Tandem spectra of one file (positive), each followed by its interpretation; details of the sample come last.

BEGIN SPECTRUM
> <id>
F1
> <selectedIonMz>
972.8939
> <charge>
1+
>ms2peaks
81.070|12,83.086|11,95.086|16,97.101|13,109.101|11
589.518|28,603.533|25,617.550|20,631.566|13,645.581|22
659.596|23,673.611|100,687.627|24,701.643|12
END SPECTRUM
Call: Lipid: TG 59:3 (C62H114O6, [M+NH4]+). RT = 18.2 min CE 25.
Annotated peaks: 81.070 C6H9+ | 83.086 C6H11+ | 95.086 C7H11+ | 97.101 C7H13+ | 109.101 C8H13+ | 589.518 C38H69O4+ | 603.533 C39H71O4+ | 617.550 C40H73O4+ | 631.566 C41H75O4+ | 645.581 C42H77O4+ | 659.596 C43H79O4+ | 673.611 C44H81O4+ | 687.627 C45H83O4+ | 701.643 C46H85O4+

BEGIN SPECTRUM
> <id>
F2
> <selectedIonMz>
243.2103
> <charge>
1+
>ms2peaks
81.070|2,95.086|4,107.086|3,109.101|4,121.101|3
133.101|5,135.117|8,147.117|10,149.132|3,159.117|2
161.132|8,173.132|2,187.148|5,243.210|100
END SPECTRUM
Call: The ion is C18H27+. RT = 18.1 min CE 25.
Annotated peaks: 81.070 C6H9+ | 95.086 C7H11+ | 107.086 C8H11+ | 109.101 C8H13+ | 121.101 C9H13+ | 133.101 C10H13+ | 135.117 C10H15+ | 147.117 C11H15+ (C7H12 lost) | 149.132 C11H17+ (C7H10 lost) | 159.117 C12H15+ (C6H12 lost) | 161.132 C12H17+ (C6H10 lost) | 173.132 C13H17+ (C5H10 lost) | 187.148 C14H19+ (C4H8 lost) | 243.210 C18H27+ (precursor)

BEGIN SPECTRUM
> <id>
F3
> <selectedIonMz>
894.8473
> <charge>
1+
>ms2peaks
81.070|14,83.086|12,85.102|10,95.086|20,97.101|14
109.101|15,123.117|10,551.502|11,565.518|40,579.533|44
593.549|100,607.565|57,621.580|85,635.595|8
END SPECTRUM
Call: triacylglycerol; TG 53:0; C56H108O6; [M+NH4]+. RT = 18.1 min CE 25.
Annotated peaks: 81.070 C6H9+ | 83.086 C6H11+ | 85.102 C6H13+ | 95.086 C7H11+ | 97.101 C7H13+ | 109.101 C8H13+ | 123.117 C9H15+ | 551.502 C35H67O4+ | 607.565 C39H75O4+

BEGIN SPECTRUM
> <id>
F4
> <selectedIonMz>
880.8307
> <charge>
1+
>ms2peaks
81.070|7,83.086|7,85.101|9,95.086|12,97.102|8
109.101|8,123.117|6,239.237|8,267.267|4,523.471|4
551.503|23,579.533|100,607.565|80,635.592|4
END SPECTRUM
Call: triacylglycerol; TG 52:0; C55H106O6; [M+NH4]+. RT = 18.1 min CE 25.
Annotated peaks: 81.070 C6H9+ | 83.086 C6H11+ | 85.101 C6H13+ | 95.086 C7H11+ | 97.102 C7H13+ | 109.101 C8H13+ | 123.117 C9H15+ | 239.237 C16H31O+ | 551.503 C35H67O4+ | 579.533 C37H71O4+ | 607.565 C39H75O4+

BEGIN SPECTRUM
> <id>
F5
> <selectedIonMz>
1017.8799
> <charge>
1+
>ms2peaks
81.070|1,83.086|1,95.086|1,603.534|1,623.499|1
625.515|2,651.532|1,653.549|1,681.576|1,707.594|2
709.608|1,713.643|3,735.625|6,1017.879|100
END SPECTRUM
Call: Best ion formula, uncertain: C65H118NaO6+. RT = 18.3 min CE 25.
Annotated peaks: 81.070 C6H9+ | 83.086 C6H11+ | 95.086 C7H11+ | 651.532 C41H72NaO4+ | 707.594 C45H80NaO4+ | 735.625 C47H84NaO4+ | 1017.879 C65H118NaO6+ (precursor)

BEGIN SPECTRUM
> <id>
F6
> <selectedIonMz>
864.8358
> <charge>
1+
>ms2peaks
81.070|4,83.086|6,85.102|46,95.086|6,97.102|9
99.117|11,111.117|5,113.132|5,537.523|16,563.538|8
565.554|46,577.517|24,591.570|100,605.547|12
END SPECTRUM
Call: Likely formula C55H106O5 ([M+NH4]+, ion C55H110NO5+). Class: Glycerolipids. RT = 18.2 min CE 25.
Annotated peaks: 81.070 C6H9+ | 83.086 C6H11+ | 85.102 C6H13+ | 95.086 C7H11+ | 97.102 C7H13+ | 99.117 C7H15+ | 111.117 C8H15+ | 113.132 C8H17+ | 537.523 C35H69O3+ | 565.554 C37H73O3+ | 591.570 C39H75O3+

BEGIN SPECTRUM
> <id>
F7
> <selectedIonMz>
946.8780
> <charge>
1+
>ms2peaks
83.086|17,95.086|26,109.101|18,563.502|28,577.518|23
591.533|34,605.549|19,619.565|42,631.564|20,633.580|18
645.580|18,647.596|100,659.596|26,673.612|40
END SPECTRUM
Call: triacylglycerol; TG 57:2; C60H112O6; [M+NH4]+. Sum composition; the individual chains are not resolved. RT = 18.2 min CE 25.
Annotated peaks: 83.086 C6H11+ | 95.086 C7H11+ | 109.101 C8H13+ | 563.502 C36H67O4+ | 577.518 C37H69O4+ | 591.533 C38H71O4+ | 605.549 C39H73O4+ | 619.565 C40H75O4+ | 645.580 C42H77O4+ | 647.596 C42H79O4+ | 659.596 C43H79O4+ | 673.612 C44H81O4+

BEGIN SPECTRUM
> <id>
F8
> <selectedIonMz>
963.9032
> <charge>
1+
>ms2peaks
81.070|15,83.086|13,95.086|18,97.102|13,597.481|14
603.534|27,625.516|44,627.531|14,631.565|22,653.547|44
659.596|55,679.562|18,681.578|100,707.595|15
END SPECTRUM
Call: The ion is C60H119N2O6+. This ion alone may not settle the call. RT = 18.1 min CE 25.
Annotated peaks: 81.070 C6H9+ | 83.086 C6H11+ | 95.086 C7H11+ | 97.102 C7H13+ | 625.516 C36H69N2O6+ | 627.531 C36H71N2O6+ | 653.547 C38H73N2O6+ | 659.596 C38H79N2O6+ | 681.578 C40H77N2O6+

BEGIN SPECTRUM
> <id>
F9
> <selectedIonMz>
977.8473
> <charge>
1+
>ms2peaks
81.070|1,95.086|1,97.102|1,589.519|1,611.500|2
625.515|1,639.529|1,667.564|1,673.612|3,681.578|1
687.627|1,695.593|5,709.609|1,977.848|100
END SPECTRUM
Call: Likely formula C62H114O6 ([M+Na]+, ion C62H114NaO6+). Class: Glycerolipids. RT = 18.2 min CE 25.
Annotated peaks: 81.070 C6H9+ | 95.086 C7H11+ | 97.102 C7H13+ | 611.500 C38H68NaO4+ | 625.515 C39H70NaO4+ | 667.564 C42H76NaO4+ | 681.578 C43H78NaO4+ | 687.627 C43H84NaO4+ | 695.593 C44H80NaO4+ | 709.609 C45H82NaO4+ | 977.848 C62H114NaO6+ (precursor)

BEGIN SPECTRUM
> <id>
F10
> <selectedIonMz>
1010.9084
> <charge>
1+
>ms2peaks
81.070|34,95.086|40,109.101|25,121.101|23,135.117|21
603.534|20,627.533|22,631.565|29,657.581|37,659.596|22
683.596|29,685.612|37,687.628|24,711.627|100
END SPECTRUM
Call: triacylglycerol; TG 62:5; C65H116O6; [M+NH4]+. RT = 18.1 min CE 25.
Annotated peaks: 81.070 C6H9+ | 95.086 C7H11+ | 109.101 C8H13+ | 121.101 C9H13+ | 135.117 C10H15+ | 603.534 C39H71O4+ | 631.565 C41H75O4+ | 657.581 C43H77O4+ | 659.596 C43H79O4+ | 685.612 C45H81O4+ | 687.628 C45H83O4+ | 711.627 C47H83O4+

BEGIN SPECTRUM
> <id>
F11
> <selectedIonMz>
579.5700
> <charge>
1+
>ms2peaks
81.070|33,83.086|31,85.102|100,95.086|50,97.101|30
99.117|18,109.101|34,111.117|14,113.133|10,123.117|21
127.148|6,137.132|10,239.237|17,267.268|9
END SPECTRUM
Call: Precursor ion composition C38H75O3+; no structure assigned. RT = 18.3 min CE 25.
Annotated peaks: 81.070 C6H9+ | 83.086 C6H11+ | 85.102 C6H13+ | 95.086 C7H11+ | 97.101 C7H13+ | 99.117 C7H15+ | 109.101 C8H13+ | 111.117 C8H15+ | 113.133 C8H17+ | 123.117 C9H15+ | 127.148 C9H19+ | 137.132 C10H17+ | 239.237 C16H31O+ | 267.268 C18H35O+

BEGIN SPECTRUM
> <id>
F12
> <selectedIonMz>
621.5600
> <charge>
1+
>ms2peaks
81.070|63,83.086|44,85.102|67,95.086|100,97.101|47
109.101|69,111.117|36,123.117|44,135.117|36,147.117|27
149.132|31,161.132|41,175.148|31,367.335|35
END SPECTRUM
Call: Level 4: C43H73O2+. RT = 18.2 min CE 25.
Annotated peaks: 81.070 C6H9+ | 83.086 C6H11+ | 85.102 C6H13+ | 95.086 C7H11+ | 97.101 C7H13+ | 109.101 C8H13+ | 111.117 C8H15+ | 123.117 C9H15+ | 135.117 C10H15+ | 147.117 C11H15+ | 149.132 C11H17+ | 161.132 C12H17+ | 175.148 C13H19+ | 367.335 C27H43+

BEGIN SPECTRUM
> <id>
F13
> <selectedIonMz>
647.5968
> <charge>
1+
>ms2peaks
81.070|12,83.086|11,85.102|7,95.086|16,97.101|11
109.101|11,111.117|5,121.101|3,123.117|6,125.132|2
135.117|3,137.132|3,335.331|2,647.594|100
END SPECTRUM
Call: Best ion formula, uncertain: C42H79O4+. Co-elutes with F7, which gives this ion as a fragment: possibly formed in the source. RT = 18.2 min CE 25.
Annotated peaks: 81.070 C6H9+ | 83.086 C6H11+ | 85.102 C6H13+ | 95.086 C7H11+ | 97.101 C7H13+ | 109.101 C8H13+ | 111.117 C8H15+ | 121.101 C9H13+ | 123.117 C9H15+ | 125.132 C9H17+ | 135.117 C10H15+ | 137.132 C10H17+ | 335.331 C23H43O+ | 647.594 C42H79O4+ (precursor)

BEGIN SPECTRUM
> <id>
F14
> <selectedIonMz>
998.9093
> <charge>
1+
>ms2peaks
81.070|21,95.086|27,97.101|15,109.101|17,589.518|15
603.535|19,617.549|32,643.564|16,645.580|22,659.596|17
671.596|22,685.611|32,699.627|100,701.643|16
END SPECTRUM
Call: triacylglycerol; TG 61:4; C64H116O6; [M+NH4]+. Only the total of carbons and double bonds is known. RT = 18.2 min CE 25.
Annotated peaks: 81.070 C6H9+ | 95.086 C7H11+ | 97.101 C7H13+ | 109.101 C8H13+ | 603.535 C39H71O4+ | 617.549 C40H73O4+ | 659.596 C43H79O4+ | 671.596 C44H79O4+ | 699.627 C46H83O4+ | 701.643 C46H85O4+

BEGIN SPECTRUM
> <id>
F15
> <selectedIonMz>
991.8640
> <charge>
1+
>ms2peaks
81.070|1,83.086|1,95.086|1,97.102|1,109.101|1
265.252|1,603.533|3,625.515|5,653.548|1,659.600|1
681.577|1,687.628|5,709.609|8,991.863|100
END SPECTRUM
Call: Best ion formula, uncertain: C63H116NaO6+. RT = 18.3 min CE 25.
Annotated peaks: 81.070 C6H9+ | 83.086 C6H11+ | 95.086 C7H11+ | 97.102 C7H13+ | 109.101 C8H13+ | 603.533 C37H72NaO4+ | 625.515 C39H70NaO4+ | 653.548 C41H74NaO4+ | 659.600 C43H79O4+ | 709.609 C45H82NaO4+ | 991.863 C63H116NaO6+ (precursor)

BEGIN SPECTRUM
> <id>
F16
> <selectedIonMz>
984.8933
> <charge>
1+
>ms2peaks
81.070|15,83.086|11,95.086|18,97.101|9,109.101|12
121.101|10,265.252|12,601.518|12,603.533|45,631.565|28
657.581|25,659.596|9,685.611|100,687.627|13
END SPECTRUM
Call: triacylglycerol; TG 60:4; C63H114O6; [M+NH4]+. RT = 18.1 min CE 25.
Annotated peaks: 81.070 C6H9+ | 83.086 C6H11+ | 95.086 C7H11+ | 97.101 C7H13+ | 109.101 C8H13+ | 121.101 C9H13+ | 265.252 C18H33O+ | 601.518 C39H69O4+ | 603.533 C39H71O4+ | 631.565 C41H75O4+ | 657.581 C43H77O4+ | 659.596 C43H79O4+ | 685.611 C45H81O4+ | 687.627 C45H83O4+

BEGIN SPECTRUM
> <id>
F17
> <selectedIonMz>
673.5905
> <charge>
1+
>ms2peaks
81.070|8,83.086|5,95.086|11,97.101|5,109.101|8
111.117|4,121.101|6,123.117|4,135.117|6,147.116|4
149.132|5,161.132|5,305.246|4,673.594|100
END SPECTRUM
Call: Level 4: C47H76O2 | [M+H]+. RT = 18.3 min CE 25.
Annotated peaks: 81.070 C6H9+ | 83.086 C6H11+ | 95.086 C7H11+ | 97.101 C7H13+ | 109.101 C8H13+ | 111.117 C8H15+ | 121.101 C9H13+ | 123.117 C9H15+ | 135.117 C10H15+ | 147.116 C11H15+ | 149.132 C11H17+ | 161.132 C12H17+ | 673.594 C47H77O2+ (precursor)

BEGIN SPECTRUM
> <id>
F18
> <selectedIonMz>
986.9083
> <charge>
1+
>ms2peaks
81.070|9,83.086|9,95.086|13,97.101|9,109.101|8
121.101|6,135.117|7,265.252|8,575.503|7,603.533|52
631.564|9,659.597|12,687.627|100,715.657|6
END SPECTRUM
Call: [M+NH4]+ of TG 60:3, C63H116O6 (rule-based lipid annotation). RT = 18.3 min CE 25.
Annotated peaks: 81.070 C6H9+ | 83.086 C6H11+ | 95.086 C7H11+ | 97.101 C7H13+ | 109.101 C8H13+ | 121.101 C9H13+ | 135.117 C10H15+ | 265.252 C18H33O+ | 575.503 C37H67O4+ | 603.533 C39H71O4+ | 659.597 C43H79O4+ | 687.627 C45H83O4+

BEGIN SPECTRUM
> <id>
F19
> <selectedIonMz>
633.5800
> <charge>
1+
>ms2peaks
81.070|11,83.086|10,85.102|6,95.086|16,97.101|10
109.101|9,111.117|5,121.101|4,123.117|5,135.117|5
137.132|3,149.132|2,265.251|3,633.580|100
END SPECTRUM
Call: The ion is C41H77O4+. Class: Glycerolipids. RT = 18.1 min CE 25.
Annotated peaks: 81.070 C6H9+ | 83.086 C6H11+ | 85.102 C6H13+ | 95.086 C7H11+ | 97.101 C7H13+ | 109.101 C8H13+ | 111.117 C8H15+ | 121.101 C9H13+ | 123.117 C9H15+ | 135.117 C10H15+ | 137.132 C10H17+ | 149.132 C11H17+ | 633.580 C41H77O4+ (precursor)

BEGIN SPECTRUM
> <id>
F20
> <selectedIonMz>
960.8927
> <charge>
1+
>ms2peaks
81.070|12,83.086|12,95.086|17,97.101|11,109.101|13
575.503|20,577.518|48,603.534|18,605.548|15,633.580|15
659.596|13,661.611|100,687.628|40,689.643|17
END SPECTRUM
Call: [M+NH4]+ of TG 58:2, C61H114O6 (rule-based lipid annotation). RT = 18.3 min CE 25.
Annotated peaks: 81.070 C6H9+ | 83.086 C6H11+ | 95.086 C7H11+ | 97.101 C7H13+ | 109.101 C8H13+ | 575.503 C37H67O4+ | 577.518 C37H69O4+ | 603.534 C39H71O4+ | 633.580 C41H77O4+ | 661.611 C43H81O4+ | 687.628 C45H83O4+ | 689.643 C45H85O4+

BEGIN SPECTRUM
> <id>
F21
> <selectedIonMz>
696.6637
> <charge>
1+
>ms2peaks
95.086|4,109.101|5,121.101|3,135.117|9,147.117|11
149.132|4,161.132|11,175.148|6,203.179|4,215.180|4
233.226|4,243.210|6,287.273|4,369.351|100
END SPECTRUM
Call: [M+NH4]+ of CE 20:1, C47H82O2 (rule-based lipid annotation). The chain is known only by its carbons and double bonds. RT = 18.1 min CE 25.
Annotated peaks: 95.086 C7H11+ | 109.101 C8H13+ | 135.117 C10H15+ | 147.117 C11H15+ | 149.132 C11H17+ | 161.132 C12H17+ | 175.148 C13H19+ | 369.351 C27H45+

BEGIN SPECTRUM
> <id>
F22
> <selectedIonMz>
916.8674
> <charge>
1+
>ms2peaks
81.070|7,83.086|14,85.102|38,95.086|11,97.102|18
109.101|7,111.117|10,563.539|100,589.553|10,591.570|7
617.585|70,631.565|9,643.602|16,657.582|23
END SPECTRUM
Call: Likely formula C59H110O5 ([M+NH4]+, ion C59H114NO5+). RT = 18.2 min CE 25.
Annotated peaks: 81.070 C6H9+ | 83.086 C6H11+ | 85.102 C6H13+ | 95.086 C7H11+ | 97.102 C7H13+ | 109.101 C8H13+ | 111.117 C8H15+ | 563.539 C37H71O3+ | 631.565 C41H75O4+ | 643.602 C43H79O3+

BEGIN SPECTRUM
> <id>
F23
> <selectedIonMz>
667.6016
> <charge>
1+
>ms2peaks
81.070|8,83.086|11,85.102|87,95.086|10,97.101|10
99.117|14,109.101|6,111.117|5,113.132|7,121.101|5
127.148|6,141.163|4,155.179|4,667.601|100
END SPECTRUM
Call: Level 4: C45H79O3+. RT = 18.1 min CE 25.
Annotated peaks: 81.070 C6H9+ | 83.086 C6H11+ | 85.102 C6H13+ | 95.086 C7H11+ | 97.101 C7H13+ | 99.117 C7H15+ | 109.101 C8H13+ | 111.117 C8H15+ | 113.132 C8H17+ | 121.101 C9H13+ | 127.148 C9H19+ | 141.163 C10H21+ | 155.179 C11H23+ | 667.601 C45H79O3+ (precursor)

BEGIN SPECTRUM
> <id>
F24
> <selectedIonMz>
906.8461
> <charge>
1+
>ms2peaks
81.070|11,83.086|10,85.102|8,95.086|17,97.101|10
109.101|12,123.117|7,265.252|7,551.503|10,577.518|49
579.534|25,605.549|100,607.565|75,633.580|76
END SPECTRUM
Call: [M+NH4]+ of TG 54:1, C57H108O6 (rule-based lipid annotation). RT = 18.1 min CE 25.
Annotated peaks: 81.070 C6H9+ | 83.086 C6H11+ | 85.102 C6H13+ | 95.086 C7H11+ | 97.101 C7H13+ | 109.101 C8H13+ | 123.117 C9H15+ | 265.252 C18H33O+ | 551.503 C35H67O4+ | 577.518 C37H69O4+ | 579.534 C37H71O4+ | 605.549 C39H73O4+ | 607.565 C39H75O4+ | 633.580 C41H77O4+

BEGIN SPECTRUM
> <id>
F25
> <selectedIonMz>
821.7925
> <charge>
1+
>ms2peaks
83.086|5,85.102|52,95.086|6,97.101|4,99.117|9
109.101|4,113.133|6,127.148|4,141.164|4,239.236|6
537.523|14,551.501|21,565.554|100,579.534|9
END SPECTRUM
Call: Best ion formula, uncertain: C53H105O5+. RT = 18.2 min CE 25.
Annotated peaks: 83.086 C6H11+ | 85.102 C6H13+ | 95.086 C7H11+ | 97.101 C7H13+ | 99.117 C7H15+ | 109.101 C8H13+ | 113.133 C8H17+ | 127.148 C9H19+ | 141.164 C10H21+ | 537.523 C35H69O3+ | 565.554 C37H73O3+ | 579.534 C37H71O4+

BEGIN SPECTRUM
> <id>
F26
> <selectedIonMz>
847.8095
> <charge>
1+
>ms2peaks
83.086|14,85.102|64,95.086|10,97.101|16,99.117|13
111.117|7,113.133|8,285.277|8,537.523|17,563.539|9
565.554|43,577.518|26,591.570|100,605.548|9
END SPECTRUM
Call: Best ion formula, uncertain: C55H107O5+. RT = 18.2 min CE 25.
Annotated peaks: 83.086 C6H11+ | 85.102 C6H13+ | 95.086 C7H11+ | 97.101 C7H13+ | 99.117 C7H15+ | 111.117 C8H15+ | 113.133 C8H17+ | 537.523 C35H69O3+ | 563.539 C37H71O3+ | 565.554 C37H73O3+ | 577.518 C37H69O4+ | 591.570 C39H75O3+

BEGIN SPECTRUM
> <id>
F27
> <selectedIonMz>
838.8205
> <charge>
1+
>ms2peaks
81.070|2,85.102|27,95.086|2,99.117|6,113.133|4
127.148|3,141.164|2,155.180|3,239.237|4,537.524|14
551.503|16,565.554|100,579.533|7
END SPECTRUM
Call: Likely formula C53H104O5 ([M+NH4]+, ion C53H108NO5+). Class: Glycerolipids. RT = 18.3 min CE 25.
Annotated peaks: 85.102 C6H13+ | 99.117 C7H15+ | 537.524 C35H69O3+ | 565.554 C37H73O3+

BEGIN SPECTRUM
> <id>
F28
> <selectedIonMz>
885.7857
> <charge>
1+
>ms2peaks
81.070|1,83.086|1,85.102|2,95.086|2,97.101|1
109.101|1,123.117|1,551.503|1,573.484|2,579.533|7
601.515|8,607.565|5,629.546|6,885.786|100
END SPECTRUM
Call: Likely formula C55H106O6 ([M+Na]+, ion C55H106NaO6+). Class: Glycerolipids. RT = 18.1 min CE 25.
Annotated peaks: 81.070 C6H9+ | 83.086 C6H11+ | 85.102 C6H13+ | 95.086 C7H11+ | 97.101 C7H13+ | 109.101 C8H13+ | 123.117 C9H15+ | 573.484 C35H66NaO4+ | 579.533 C35H72NaO4+ | 601.515 C37H70NaO4+ | 629.546 C39H74NaO4+ | 885.786 C55H106NaO6+ (precursor)

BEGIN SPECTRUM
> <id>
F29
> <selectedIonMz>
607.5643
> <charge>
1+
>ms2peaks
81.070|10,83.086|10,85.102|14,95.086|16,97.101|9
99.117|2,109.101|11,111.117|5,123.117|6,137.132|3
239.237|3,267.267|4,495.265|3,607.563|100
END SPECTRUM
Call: The ion is C39H75O4+. Class: Glycerolipids. RT = 18.3 min CE 25.
Annotated peaks: 81.070 C6H9+ | 83.086 C6H11+ | 85.102 C6H13+ | 95.086 C7H11+ | 97.101 C7H13+ | 99.117 C7H15+ | 109.101 C8H13+ | 111.117 C8H15+ | 123.117 C9H15+ | 137.132 C10H17+ | 239.237 C16H31O+ | 607.563 C39H75O4+ (precursor)

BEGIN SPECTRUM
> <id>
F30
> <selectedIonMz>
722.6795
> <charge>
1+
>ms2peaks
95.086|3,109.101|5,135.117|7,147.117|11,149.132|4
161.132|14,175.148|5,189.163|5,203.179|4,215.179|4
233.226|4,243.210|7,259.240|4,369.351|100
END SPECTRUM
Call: Lipid: CE 22:2 (C49H84O2, [M+NH4]+). RT = 18.1 min CE 25.
Annotated peaks: 109.101 C8H13+ | 135.117 C10H15+ | 147.117 C11H15+ | 149.132 C11H17+ | 161.132 C12H17+ | 175.148 C13H19+ | 189.163 C14H21+ | 243.210 C18H27+ | 369.351 C27H45+

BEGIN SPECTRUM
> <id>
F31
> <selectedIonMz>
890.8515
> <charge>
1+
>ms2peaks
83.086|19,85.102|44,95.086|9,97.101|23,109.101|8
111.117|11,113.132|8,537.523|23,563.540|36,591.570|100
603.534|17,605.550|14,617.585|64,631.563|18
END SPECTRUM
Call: Best ion formula, uncertain: C57H112NO5+. RT = 18.2 min CE 25.
Annotated peaks: 83.086 C6H11+ | 85.102 C6H13+ | 95.086 C7H11+ | 97.101 C7H13+ | 109.101 C8H13+ | 111.117 C8H15+ | 113.132 C8H17+ | 563.540 C37H71O3+ | 591.570 C39H75O3+ | 605.550 C39H73O4+

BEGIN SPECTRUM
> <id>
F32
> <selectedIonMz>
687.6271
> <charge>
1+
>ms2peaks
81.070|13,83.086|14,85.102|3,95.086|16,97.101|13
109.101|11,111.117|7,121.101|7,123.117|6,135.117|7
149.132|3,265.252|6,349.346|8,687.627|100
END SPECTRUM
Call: The ion is C45H83O4+. Class: Glycerolipids. RT = 18.3 min CE 25.
Annotated peaks: 81.070 C6H9+ | 83.086 C6H11+ | 85.102 C6H13+ | 95.086 C7H11+ | 97.101 C7H13+ | 109.101 C8H13+ | 111.117 C8H15+ | 121.101 C9H13+ | 123.117 C9H15+ | 135.117 C10H15+ | 149.132 C11H17+ | 265.252 C18H33O+ | 349.346 C24H45O+ | 687.627 C45H83O4+ (precursor)

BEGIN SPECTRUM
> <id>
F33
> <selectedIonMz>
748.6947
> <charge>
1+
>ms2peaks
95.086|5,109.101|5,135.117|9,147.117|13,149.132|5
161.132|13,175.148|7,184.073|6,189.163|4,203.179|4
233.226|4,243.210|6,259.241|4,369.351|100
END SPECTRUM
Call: [M+NH4]+ of CE 24:3, C51H86O2 (rule-based lipid annotation). RT = 18.2 min CE 25.
Annotated peaks: 95.086 C7H11+ | 109.101 C8H13+ | 135.117 C10H15+ | 147.117 C11H15+ | 149.132 C11H17+ | 161.132 C12H17+ | 175.148 C13H19+ | 189.163 C14H21+ | 203.179 C15H23+ | 233.226 C17H29+ | 243.210 C18H27+ | 369.351 C27H45+

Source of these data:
Organism or sample type: Homo sapiens
Mass spectrometer: ABI Sciex 6600 TripleTOF
Sample: genotype: circLARP2 knockout; material: Cultured cells; strain: PLC/PRF/5 (PLC) hepatocellular carcinoma cell line; chromatography: HILIC; ACQUITY UPLC BEH Amide (100 x 2.1mm,1.7um)
Data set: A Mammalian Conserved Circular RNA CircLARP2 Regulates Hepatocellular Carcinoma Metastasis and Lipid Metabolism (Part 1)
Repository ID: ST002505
